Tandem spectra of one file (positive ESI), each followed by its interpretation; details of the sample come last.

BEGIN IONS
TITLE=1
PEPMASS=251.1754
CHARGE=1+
65.9855 1
151.1227 15 C9H15N2+
176.9779 2
178.9995 2
232.9284 2
251.1753 100 precursor
END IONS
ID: Ion formula C14H23N2O2+; adduct and structure open. Estimated probability 0.93. RT 2.0 min.

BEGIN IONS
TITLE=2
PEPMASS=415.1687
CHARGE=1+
192.0628 4 C8H11NNaO3+
210.0736 16 C8H13NNaO4+
228.0842 74 C8H15NNaO5+
229.0883 4
397.1582 4 C16H26N2NaO8+ (H2O lost)
415.1683 100 precursor
END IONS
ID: Likely formula C16H28N2O9 ([M+Na]+, ion C16H28N2NaO9+). Class: Organooxygen compounds. Estimated probability 0.99. RT 0.4 min.
Structure candidates for C16H28N2O9 [M+Na]+, most likely first: alpha-FucpNAc-(1->3)-FucpNAc, CC(=O)NC1C(OC2C(O)C(C)OC(O)C2NC(C)=O)OC(C)C(O)C1O 0.24 | CC(=O)NC1C(C)OC(OC2C(O)C(O)OC(C)C2NC(C)=O)C(O)C1O 0.07 | CC(=O)NC1CC(O)C(CO)OC1OC1C(CO)OCC(NC(C)=O)C1O 0.03 | not listed 0.66

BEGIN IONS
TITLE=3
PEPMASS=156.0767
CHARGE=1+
56.9653 6
72.9373 9
83.0608 5 C4H7N2+ (C2H3NO2 lost)
90.9479 4
95.0602 26 C5H7N2+ (CH3NO2 lost)
97.0289 3
109.0762 2
110.0713 100 C5H8N3+ (CH2O2 lost)
111.0551 2
111.0745 3
113.9636 10
128.9866 4
131.9745 4
132.9582 6
137.0709 35
138.0555 8
138.0747 4
146.9970 4
150.9694 4
156.0774 14 precursor
END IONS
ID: Ion formula C6H10N3O2+; adduct and structure open. Class: Carboxylic acids and derivatives. Possibly formed in the source. Estimated probability 1.00. RT 0.4 min.

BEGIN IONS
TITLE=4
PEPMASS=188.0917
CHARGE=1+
56.0498 3
60.0448 16 C2H6NO+
70.0654 8 C4H8N+
72.0446 29 C3H6NO+
72.0810 11 C4H10N+
83.0493 8 C5H7O+
84.0445 16 C4H6NO+
84.0809 10 C5H10N+
85.0284 6 C4H5O2+
86.0601 30 C4H8NO+
100.0758 7 C5H10NO+ (C3H4O3 lost)
110.0600 18 C6H8NO+ (C2H6O3 lost)
111.0441 17 C6H7O2+ (C2H7NO2 lost)
114.0548 4
126.0550 3
128.0705 100 C6H10NO2+ (C2H4O2 lost)
129.0548 7 C6H9O3+ (C2H5NO lost)
129.0739 4
129.1021 4
130.0862 4
142.0860 6 C7H12NO2+ (CH2O2 lost)
142.1224 4
146.0811 52 C6H12NO3+ (C2H2O lost)
152.0708 4
170.0811 14 C8H12NO3+ (H2O lost)
170.1174 3
171.1488 6
188.0916 58 precursor
END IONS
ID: Ion formula C8H14NO4+; adduct and structure open. Estimated probability 1.00. RT 0.4 min.

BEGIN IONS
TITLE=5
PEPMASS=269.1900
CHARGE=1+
85.0648 59 C5H9O+
183.1161 5 C14H15+ (C5H10O lost)
185.1314 5
211.1490 9 C16H19+ (C3H6O lost)
227.1797 5 C17H23+ (C2H2O lost)
251.1786 17 C19H23+ (H2O lost)
269.1899 100 precursor
END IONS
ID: Ion formula C19H25O+; adduct and structure open. Estimated probability 0.99. RT 2.6 min.

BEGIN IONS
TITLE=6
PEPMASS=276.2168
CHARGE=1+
55.0549 5 C4H7+
65.9282 4
72.0755 3
81.0701 18 C6H9+
92.9072 4
95.0861 4 C7H11+
100.0758 6 C5H10NO+
101.0598 9 C5H9O2+
118.0860 6 C5H12NO2+
123.1169 4 C9H15+
138.0917 4 C8H12NO+
141.1277 9 C9H17O+
145.9066 4
158.1531 4 C9H20NO+
174.1125 22 C8H16NO3+
187.8854 4
258.2057 47 C14H28NO3+ (H2O lost)
276.2160 100 precursor
END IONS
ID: Likely formula C14H29NO4 ([M+H]+, ion C14H30NO4+). Estimated probability 0.83. RT 2.7 min.

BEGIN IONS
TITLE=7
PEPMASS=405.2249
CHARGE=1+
387.2134 11 C21H32NaO5+ (H2O lost)
388.2172 2
405.2245 100 precursor
END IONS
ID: Likely formula C21H34O6 ([M+Na]+, ion C21H34NaO6+). Estimated probability 0.98. RT 2.9 min.
Structure candidates for C21H34O6 [M+Na]+, most likely first: Sarcostin, CC(O)C1(O)CCC2(O)C3(O)CC=C4CC(O)CCC4(C)C3CC(O)C12C 0.16 | CC(O)C1(O)CCC2(O)C3CC=C4CC(O)CCC4(C)C3C(O)C2(O)C1C 0.03 | not listed 0.81

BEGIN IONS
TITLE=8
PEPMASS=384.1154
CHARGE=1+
55.0220 6
102.1213 6
136.0618 9 C5H6N5+ protonated adenine
162.0767 10
206.0676 8 C8H8N5O2+
252.0724 100 C9H10N5O4+ (*n1cnc2c(NC(CC(=O)O)C(=O)O)ncnc21)
366.7431 7
384.1126 14 precursor
END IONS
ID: C14H17N5O8, seen as [M+H]+; assigned to S-N6-succinyladenosine, O=C(O)CC(Nc1ncnc2c1ncn2C1OC(CO)C(O)C1O)C(=O)O. Class: Purine nucleosides. Estimated probability 0.92. RT 0.6 min.
Structure candidates for C14H17N5O8 [M+H]+, most likely first: S-N6-succinyladenosine, O=C(O)CC(Nc1ncnc2c1ncn2C1OC(CO)C(O)C1O)C(=O)O 0.92 | not listed 0.08

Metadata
Species: Rattus
Acquired on: Q Exactive
Preparation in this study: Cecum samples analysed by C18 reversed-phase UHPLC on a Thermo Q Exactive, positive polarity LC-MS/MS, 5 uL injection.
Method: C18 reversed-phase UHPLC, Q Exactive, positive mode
Material: cecum
Dataset: SEED - Rat Cecum
Repository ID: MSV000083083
